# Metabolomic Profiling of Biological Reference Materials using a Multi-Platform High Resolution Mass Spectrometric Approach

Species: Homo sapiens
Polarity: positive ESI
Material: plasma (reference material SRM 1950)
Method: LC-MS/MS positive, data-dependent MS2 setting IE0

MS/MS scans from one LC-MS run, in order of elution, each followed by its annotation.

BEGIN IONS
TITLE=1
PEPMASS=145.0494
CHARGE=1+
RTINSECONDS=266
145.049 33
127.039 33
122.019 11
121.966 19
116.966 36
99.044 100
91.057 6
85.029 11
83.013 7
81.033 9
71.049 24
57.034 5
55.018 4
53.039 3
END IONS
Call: Ion formula C6H9O4+; adduct and structure open.
Peaks: 145.049: C6H9O4+ (precursor); 127.039: C6H7O3+ (loss of H2O); 99.044: C5H7O2+ (loss of CH2O2); 85.029: C4H5O2+ (loss of C2H4O2); 83.013: C4H3O2+ (loss of C2H6O2); 81.033: C5H5O+ (loss of CH2O2 + H2O); 71.049: C4H7O+ (loss of C2H2O3); 57.034: C3H5O+ (loss of C3H4O3)

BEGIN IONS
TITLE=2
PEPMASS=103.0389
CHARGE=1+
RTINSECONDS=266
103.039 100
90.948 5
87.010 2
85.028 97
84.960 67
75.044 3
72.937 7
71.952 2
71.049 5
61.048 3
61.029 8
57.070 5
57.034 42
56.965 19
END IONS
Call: Ion C4H7O3+, likely [M+H]+ of C4H6O3; structure open.
Peaks: 103.039: C4H7O3+ (precursor); 85.028: C4H5O2+ (loss of H2O); 61.029: C2H5O2+ (loss of C2H2O); 57.034: C3H5O+ (loss of CH2O2)
Candidates for C4H6O3 [M+H]+, with the chance of each: 0.09 Acetoacetic acid, CC(=O)CC(=O)O; 0.06 O=C1CC(O)CO1; 0.05 3,4-dihydroxybut-3-en-2-one, CC(=O)C(O)=CO; 0.80 other

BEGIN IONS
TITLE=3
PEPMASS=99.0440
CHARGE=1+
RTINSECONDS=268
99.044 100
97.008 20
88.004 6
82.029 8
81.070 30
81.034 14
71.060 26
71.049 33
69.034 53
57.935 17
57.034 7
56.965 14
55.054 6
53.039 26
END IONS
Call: Ion formula C5H7O2+; adduct and structure open.
Peaks: 99.044: C5H7O2+ (precursor); 81.034: C5H5O+ (loss of H2O); 71.049: C4H7O+ (loss of CO); 69.034: C4H5O+ (loss of CH2O); 57.034: C3H5O+ (loss of C2H2O); 55.054: C4H7+ (loss of CO2); 53.039: C4H5+ (loss of CH2O2)

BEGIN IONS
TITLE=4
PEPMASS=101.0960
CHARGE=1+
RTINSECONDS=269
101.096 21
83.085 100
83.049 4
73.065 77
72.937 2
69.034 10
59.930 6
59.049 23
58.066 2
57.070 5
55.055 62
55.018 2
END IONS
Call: Ion C6H13O+, likely [M+H]+ of C6H12O; structure open.
Peaks: 101.096: C6H13O+ (precursor); 83.085: C6H11+ (loss of H2O); 73.065: C4H9O+ (loss of C2H4); 59.049: C3H7O+ (loss of C3H6); 57.070: C4H9+ (loss of C2H4O); 55.055: C4H7+ (loss of C2H6O)

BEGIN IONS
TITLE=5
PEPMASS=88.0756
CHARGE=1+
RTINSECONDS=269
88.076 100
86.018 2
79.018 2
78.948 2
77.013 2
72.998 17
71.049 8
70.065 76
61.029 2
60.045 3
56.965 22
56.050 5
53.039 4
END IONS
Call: Ion formula C4H10NO+; adduct and structure open. Possibly formed in the source.
Peaks: 88.076: C4H10NO+ (precursor); 71.049: C4H7O+ (loss of NH3); 70.065: C4H8N+ (loss of H2O); 60.045: C2H6NO+ (loss of C2H4); 56.050: C3H6N+ (loss of CH4O); 53.039: C4H5+ (loss of H2O + NH3)

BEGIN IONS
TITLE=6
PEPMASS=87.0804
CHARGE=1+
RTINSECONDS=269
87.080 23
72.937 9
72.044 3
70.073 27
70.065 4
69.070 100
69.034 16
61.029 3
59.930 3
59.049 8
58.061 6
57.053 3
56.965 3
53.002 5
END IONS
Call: Ion C5H11O+, likely [M+H]+ of C5H10O; structure open. Likely class: Organooxygen compounds.
Peaks: 87.080: C5H11O+ (precursor); 69.070: C5H9+ (loss of H2O); 59.049: C3H7O+ (loss of C2H4)
Candidates for C5H10O [M+H]+, with the chance of each: 0.18 Cyclopentanol, OC1CCCC1; 0.10 Isoprenol, C=C(C)CCO; 0.06 2-methyl-3-buten-2-ol, C=CC(C)(C)O; 0.05 Pentanal, CCCCC=O; 0.04 4-penten-2-ol, C=CCC(C)O; 0.57 other

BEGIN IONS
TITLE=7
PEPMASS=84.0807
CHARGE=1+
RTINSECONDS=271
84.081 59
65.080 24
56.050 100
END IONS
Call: Ion formula C5H10N+; adduct and structure open.
Peaks: 84.081: C5H10N+ (precursor); 56.050: C3H6N+ (loss of C2H4)
Candidates for C5H9N [M+H]+, with the chance of each: 0.07 Pentanenitrile, CCCCC#N; 0.05 2-Methylbutyronitrile, CCC(C)C#N; 0.88 other

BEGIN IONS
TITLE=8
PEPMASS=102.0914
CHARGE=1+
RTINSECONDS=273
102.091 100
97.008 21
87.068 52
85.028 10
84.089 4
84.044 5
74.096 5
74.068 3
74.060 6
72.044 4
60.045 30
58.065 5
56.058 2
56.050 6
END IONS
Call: Ion formula C5H12NO+; adduct and structure open.
Peaks: 102.091: C5H12NO+ (precursor); 74.096: C4H12N+ (loss of CO); 74.060: C3H8NO+ (loss of C2H4); 72.044: C3H6NO+ (loss of C2H6); 60.045: C2H6NO+ (loss of C3H6); 58.065: C3H8N+ (loss of C2H4O); 56.050: C3H6N+ (loss of C2H6O)
